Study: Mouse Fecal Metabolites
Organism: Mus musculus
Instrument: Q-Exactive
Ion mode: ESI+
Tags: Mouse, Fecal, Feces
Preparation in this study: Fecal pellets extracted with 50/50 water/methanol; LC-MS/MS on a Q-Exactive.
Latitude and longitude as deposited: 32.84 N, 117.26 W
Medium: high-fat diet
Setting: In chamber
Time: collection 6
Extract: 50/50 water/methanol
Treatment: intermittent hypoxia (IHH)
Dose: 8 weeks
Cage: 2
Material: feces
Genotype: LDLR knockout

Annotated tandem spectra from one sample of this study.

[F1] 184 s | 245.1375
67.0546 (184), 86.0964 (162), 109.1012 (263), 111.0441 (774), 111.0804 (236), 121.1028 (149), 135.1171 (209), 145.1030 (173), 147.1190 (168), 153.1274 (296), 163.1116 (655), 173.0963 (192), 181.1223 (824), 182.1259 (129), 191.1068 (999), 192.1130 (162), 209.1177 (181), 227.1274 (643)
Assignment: Level 4: C12H20O5 | [M+H]+.
Assigned peaks: 67.0546: C5H7+; 109.1012: C8H13+; 111.0441: C6H7O2+; 111.0804: C7H11O+; 135.1171: C10H15+; 153.1274: C10H17O+ loss of C2H4O4; 163.1116: C11H15O+ loss of CH6O4; 173.0963: C12H13O+ loss of H8O4; 181.1223: C11H17O2+ loss of CH2O2 + H2O; 191.1068: C12H15O2+ loss of 3 H2O; 209.1177: C12H17O3+ loss of 2 H2O; 227.1274: C12H19O4+ loss of H2O

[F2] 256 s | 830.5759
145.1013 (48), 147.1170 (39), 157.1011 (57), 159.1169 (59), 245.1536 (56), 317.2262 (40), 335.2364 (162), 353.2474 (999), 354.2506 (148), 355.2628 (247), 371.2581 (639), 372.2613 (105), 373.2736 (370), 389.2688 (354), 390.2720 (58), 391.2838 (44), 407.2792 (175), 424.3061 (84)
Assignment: Likely formula C24H38O5 ([2M+NH4]+, ion C48H80NO10+). This ion alone may not settle the call. Confidence 0.91.
Assigned peaks: 145.1013: C11H13+; 157.1011: C12H13+; 159.1169: C12H15+; 245.1536: C16H21O2+; 317.2262: C24H29+; 335.2364: C24H31O+; 353.2474: C24H33O2+; 355.2628: C24H35O2+; 371.2581: C24H35O3+; 373.2736: C24H37O3+; 389.2688: C24H37O4+; 391.2838: C24H39O4+; 407.2792: C24H39O5+; 424.3061: C24H42NO5+

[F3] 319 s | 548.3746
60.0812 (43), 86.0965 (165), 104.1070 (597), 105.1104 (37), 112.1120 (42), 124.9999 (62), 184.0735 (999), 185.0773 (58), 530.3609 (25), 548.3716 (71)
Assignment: C28H54NO7P, seen as [M+H]+: LPC 20:2. The chain is known only by its carbons and double bonds. Compound class: lysophosphatidylcholine.
Assigned peaks: 86.0965: C5H12N+; 104.1070: C5H14NO+; 124.9999: C2H6O4P+; 184.0735: C5H15NO4P+; 548.3716: C28H55NO7P+ precursor

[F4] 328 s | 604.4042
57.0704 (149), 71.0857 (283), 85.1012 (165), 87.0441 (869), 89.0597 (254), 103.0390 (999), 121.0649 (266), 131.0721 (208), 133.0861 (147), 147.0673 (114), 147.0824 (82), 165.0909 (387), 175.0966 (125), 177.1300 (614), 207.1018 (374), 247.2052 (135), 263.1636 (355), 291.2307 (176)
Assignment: Ion formula C31H58NO10+; adduct and structure open. Confidence 0.98.
Assigned peaks: 57.0704: C4H9+; 71.0857: C5H11+; 85.1012: C6H13+; 87.0441: C4H7O2+; 89.0597: C4H9O2+; 103.0390: C4H7O3+; 121.0649: C8H9O+; 133.0861: C6H13O3+; 165.0909: C10H13O2+; 175.0966: C8H15O4+; 207.1018: C12H15O3+; 247.2052: C17H27O+; 263.1636: C16H23O3+; 291.2307: C19H31O2+

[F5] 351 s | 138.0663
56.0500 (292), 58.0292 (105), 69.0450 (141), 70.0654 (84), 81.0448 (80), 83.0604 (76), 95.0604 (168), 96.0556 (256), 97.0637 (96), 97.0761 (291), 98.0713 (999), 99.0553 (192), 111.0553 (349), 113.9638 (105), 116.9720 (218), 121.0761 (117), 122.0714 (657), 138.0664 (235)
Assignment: Tentative composition C6H8N3O+. Confidence 0.74.
Assigned peaks: 56.0500: C3H6N+ loss of C3H2N2O; 58.0292: C2H4NO+ loss of C4H4N2; 69.0450: C3H5N2+ loss of C3H3NO; 70.0654: C4H8N+ loss of C2N2O; 81.0448: C4H5N2+ loss of C2H3NO; 83.0604: C4H7N2+ loss of C2HNO; 95.0604: C5H7N2+ loss of HNCO; 96.0556: C4H6N3+ loss of C2H2O; 99.0553: C4H7N2O+ loss of C2HN; 111.0553: C5H7N2O+ loss of HCN; 138.0664: C6H8N3O+ precursor
